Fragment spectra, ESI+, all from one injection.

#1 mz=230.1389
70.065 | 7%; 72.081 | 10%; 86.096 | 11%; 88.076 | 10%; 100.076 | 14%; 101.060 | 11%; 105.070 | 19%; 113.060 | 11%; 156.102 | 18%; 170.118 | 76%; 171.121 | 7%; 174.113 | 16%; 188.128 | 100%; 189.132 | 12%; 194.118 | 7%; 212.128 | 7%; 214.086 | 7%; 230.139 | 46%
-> Ion C11H20NO4+, likely [M+H]+ of C11H19NO4; structure open. It comes off at 132 s.
Assigned peaks: 70.065 = C4H8N+; 72.081 = C4H10N+; 86.096 = C5H12N+; 88.076 = C4H10NO+; 100.076 = C5H10NO+; 101.060 = C5H9O2+; 105.070 = C8H9+; 113.060 = C6H9O2+; 156.102 = C8H14NO2+; 170.118 = C9H16NO2+; 174.113 = C8H16NO3+; 188.128 = C9H18NO3+; 194.118 = C11H16NO2+; 212.128 = C11H18NO3+; 230.139 = C11H20NO4+ (precursor)

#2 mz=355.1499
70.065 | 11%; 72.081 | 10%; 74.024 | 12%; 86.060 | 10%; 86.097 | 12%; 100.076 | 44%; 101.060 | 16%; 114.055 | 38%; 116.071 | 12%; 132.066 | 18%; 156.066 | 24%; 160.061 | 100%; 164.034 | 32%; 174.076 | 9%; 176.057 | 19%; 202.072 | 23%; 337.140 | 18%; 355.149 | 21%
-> Ion C16H23N2O7+, likely [M+H]+ of C16H22N2O7; structure open. It comes off at 129 s.
Assigned peaks: 70.065 = C4H8N+; 72.081 = C4H10N+; 74.024 = C2H4NO2+; 86.060 = C4H8NO+; 86.097 = C5H12N+; 100.076 = C5H10NO+; 101.060 = C5H9O2+; 114.055 = C5H8NO2+; 116.071 = C5H10NO2+; 132.066 = C5H10NO3+; 156.066 = C7H10NO3+; 160.061 = C6H10NO4+; 164.034 = C8H6NO3+; 174.076 = C7H12NO4+; 202.072 = C8H12NO5+; 337.140 = C16H21N2O6+; 355.149 = C16H23N2O7+ (precursor)

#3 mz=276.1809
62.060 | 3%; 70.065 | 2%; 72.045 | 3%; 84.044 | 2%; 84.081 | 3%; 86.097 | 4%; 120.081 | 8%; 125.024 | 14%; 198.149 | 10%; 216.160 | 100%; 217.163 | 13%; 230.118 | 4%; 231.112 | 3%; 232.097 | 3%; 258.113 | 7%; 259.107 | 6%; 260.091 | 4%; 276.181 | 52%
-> Ion C13H26NO5+, likely [M+H]+ of C13H25NO5; structure open. It comes off at 134 s.
Assigned peaks: 120.081 = C8H10N+; 125.024 = C6H5O3+; 198.149 = C11H20NO2+; 216.160 = C11H22NO3+; 276.181 = C13H26NO5+ (precursor)

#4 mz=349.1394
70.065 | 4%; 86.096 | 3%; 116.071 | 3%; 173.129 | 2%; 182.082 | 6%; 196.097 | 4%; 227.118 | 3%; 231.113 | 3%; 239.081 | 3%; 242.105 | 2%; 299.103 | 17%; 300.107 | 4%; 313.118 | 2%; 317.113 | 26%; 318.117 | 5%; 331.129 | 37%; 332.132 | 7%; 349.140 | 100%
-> Ion C17H21N2O6+, likely [M+H]+ of C17H20N2O6; structure open. It comes off at 133 s.
Assigned peaks: 70.065 = C4H8N+; 86.096 = C5H12N+; 116.071 = C5H10NO2+; 182.082 = C9H12NO3+; 196.097 = C10H14NO3+; 227.118 = C14H15N2O+; 231.113 = C13H15N2O2+; 239.081 = C14H11N2O2+; 299.103 = C16H15N2O4+; 313.118 = C17H17N2O4+; 317.113 = C16H17N2O5+; 331.129 = C17H19N2O5+; 349.140 = C17H21N2O6+ (precursor)

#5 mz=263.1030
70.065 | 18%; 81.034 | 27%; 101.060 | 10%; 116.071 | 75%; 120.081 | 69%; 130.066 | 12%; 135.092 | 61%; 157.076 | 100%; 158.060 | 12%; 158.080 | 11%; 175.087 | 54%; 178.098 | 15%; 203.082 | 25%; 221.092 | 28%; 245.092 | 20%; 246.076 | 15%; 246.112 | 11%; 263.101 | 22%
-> The ion is C13H15N2O4+. It comes off at 129 s.
Assigned peaks: 70.065 = C4H8N+; 81.034 = C5H5O+; 101.060 = C5H9O2+; 116.071 = C5H10NO2+; 120.081 = C8H10N+; 130.066 = C9H8N+; 135.092 = C8H11N2+; 157.076 = C10H9N2+; 158.060 = C10H8NO+; 175.087 = C10H11N2O+; 203.082 = C11H11N2O2+; 221.092 = C11H13N2O3+; 245.092 = C13H13N2O3+; 246.076 = C13H12NO4+; 263.101 = C13H15N2O4+ (precursor)

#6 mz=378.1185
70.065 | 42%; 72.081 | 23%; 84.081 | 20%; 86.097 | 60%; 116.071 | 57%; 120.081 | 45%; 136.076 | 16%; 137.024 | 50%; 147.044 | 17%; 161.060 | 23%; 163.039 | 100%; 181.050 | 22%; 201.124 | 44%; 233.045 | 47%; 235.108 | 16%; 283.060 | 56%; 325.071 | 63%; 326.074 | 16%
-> The ion is C18H20NO8+. It comes off at 136 s.
Assigned peaks: 137.024 = C7H5O3+; 147.044 = C9H7O2+; 161.060 = C10H9O2+; 163.039 = C9H7O3+; 181.050 = C9H9O4+; 233.045 = C12H9O5+; 283.060 = C16H11O5+; 325.071 = C18H13O6+

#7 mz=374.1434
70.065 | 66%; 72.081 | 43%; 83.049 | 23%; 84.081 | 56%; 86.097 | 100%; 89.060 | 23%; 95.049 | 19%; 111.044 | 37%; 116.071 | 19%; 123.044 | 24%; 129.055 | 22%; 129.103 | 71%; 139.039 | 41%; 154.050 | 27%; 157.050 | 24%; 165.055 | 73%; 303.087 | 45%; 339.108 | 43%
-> The ion is C16H24NO9+. Class: Organooxygen compounds. It comes off at 125 s.
Assigned peaks: 83.049 = C5H7O+; 89.060 = C4H9O2+; 95.049 = C6H7O+; 111.044 = C6H7O2+; 123.044 = C7H7O2+; 129.055 = C6H9O3+; 139.039 = C7H7O3+; 154.050 = C7H8NO3+; 157.050 = C7H9O4+; 165.055 = C9H9O3+; 303.087 = C16H15O6+; 339.108 = C16H19O8+

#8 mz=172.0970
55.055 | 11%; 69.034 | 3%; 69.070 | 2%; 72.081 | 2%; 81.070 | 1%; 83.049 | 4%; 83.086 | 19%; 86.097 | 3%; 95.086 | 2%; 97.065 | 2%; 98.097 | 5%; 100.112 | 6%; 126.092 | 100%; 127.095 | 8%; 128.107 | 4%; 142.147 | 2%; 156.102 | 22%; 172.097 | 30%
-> Ion C8H14NO3+, likely [M+H]+ of C8H13NO3; structure open. Class: Carboxylic acids and derivatives. It comes off at 125 s.
Assigned peaks: 55.055 = C4H7+; 83.086 = C6H11+; 98.097 = C6H12N+; 100.112 = C6H14N+; 126.092 = C7H12NO+; 172.097 = C8H14NO3+ (precursor)

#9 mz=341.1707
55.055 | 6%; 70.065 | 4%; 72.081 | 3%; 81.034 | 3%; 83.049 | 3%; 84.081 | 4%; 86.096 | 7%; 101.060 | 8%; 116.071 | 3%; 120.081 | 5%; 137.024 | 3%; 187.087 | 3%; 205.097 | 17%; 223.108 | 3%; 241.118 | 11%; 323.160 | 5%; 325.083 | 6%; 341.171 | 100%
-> Ion C16H25N2O6+, likely [M+H]+ of C16H24N2O6; structure open. It comes off at 132 s.
Assigned peaks: 55.055 = C4H7+; 70.065 = C4H8N+; 72.081 = C4H10N+; 81.034 = C5H5O+; 83.049 = C5H7O+; 84.081 = C5H10N+; 86.096 = C5H12N+; 101.060 = C5H9O2+; 116.071 = C5H10NO2+; 120.081 = C8H10N+; 137.024 = C7H5O3+; 187.087 = C11H11N2O+; 205.097 = C11H13N2O2+; 223.108 = C11H15N2O3+; 241.118 = C11H17N2O4+; 323.160 = C16H23N2O5+; 341.171 = C16H25N2O6+ (precursor)

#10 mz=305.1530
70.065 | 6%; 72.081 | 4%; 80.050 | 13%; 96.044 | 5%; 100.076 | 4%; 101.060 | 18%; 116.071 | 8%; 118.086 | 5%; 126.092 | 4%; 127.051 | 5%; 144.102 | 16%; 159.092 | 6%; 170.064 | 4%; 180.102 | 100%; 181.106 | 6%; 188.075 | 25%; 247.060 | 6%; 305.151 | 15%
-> Level 4: C13H24N2O4S | [M+H]+. It comes off at 139 s.
Assigned peaks: 70.065 = C4H8N+; 80.050 = C5H6N+; 96.044 = C5H6NO+; 101.060 = C5H9O2+; 116.071 = C5H10NO2+; 118.086 = C5H12NO2+; 126.092 = C7H12NO+; 127.051 = C5H7N2O2+; 144.102 = C7H14NO2+; 159.092 = C10H11N2+; 180.102 = C10H14NO2+; 188.075 = C8H14NO2S+; 305.151 = C13H25N2O4S+ (precursor)

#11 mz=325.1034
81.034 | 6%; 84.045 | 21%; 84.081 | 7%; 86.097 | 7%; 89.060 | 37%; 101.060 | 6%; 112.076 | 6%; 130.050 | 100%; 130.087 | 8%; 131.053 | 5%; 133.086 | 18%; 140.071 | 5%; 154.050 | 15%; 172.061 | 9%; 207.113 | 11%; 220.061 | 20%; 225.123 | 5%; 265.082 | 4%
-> Ion C14H17N2O7+, likely [M+H]+ of C14H16N2O7; structure open. Class: Carboxylic acids and derivatives. It comes off at 131 s.
Chance of each structure for C14H16N2O7 [M+H]+: CC(=O)NC(CCC(=O)Nc1ccc(O)c(C(=O)O)c1)C(=O)O (in silico) (0.15); CC(=O)NC(CCC(=O)Nc1cc(O)cc(C(=O)O)c1)C(=O)O (in silico) (0.03); not listed (0.82)
Assigned peaks: 81.034 = C5H5O+; 84.045 = C4H6NO+; 84.081 = C5H10N+; 86.097 = C5H12N+; 89.060 = C4H9O2+; 101.060 = C5H9O2+; 112.076 = C6H10NO+; 130.050 = C5H8NO3+; 130.087 = C6H12NO2+; 133.086 = C6H13O3+; 140.071 = C7H10NO2+; 154.050 = C7H8NO3+; 172.061 = C7H10NO4+; 207.113 = C11H15N2O2+; 220.061 = C11H10NO4+; 225.123 = C11H17N2O3+; 265.082 = C12H13N2O5+

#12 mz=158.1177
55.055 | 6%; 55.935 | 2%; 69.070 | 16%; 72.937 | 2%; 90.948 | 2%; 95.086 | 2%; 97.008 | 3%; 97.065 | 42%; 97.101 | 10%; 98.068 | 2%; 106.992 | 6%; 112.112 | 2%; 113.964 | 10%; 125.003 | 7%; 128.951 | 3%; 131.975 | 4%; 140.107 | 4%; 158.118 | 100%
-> The ion is C8H16NO2+. It comes off at 137 s.
Assigned peaks: 55.055 = C4H7+; 69.070 = C5H9+; 95.086 = C7H11+; 97.065 = C6H9O+; 97.101 = C7H13+; 112.112 = C7H14N+; 140.107 = C8H14NO+; 158.118 = C8H16NO2+ (precursor)

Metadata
Source: Homo sapiens
Acquired on: Q Exactive
Preparation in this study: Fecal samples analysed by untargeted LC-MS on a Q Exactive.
Material: feces
Clinical group: inflammatory bowel disease
Title: IBD Stool Samples Metabolomics
Keywords: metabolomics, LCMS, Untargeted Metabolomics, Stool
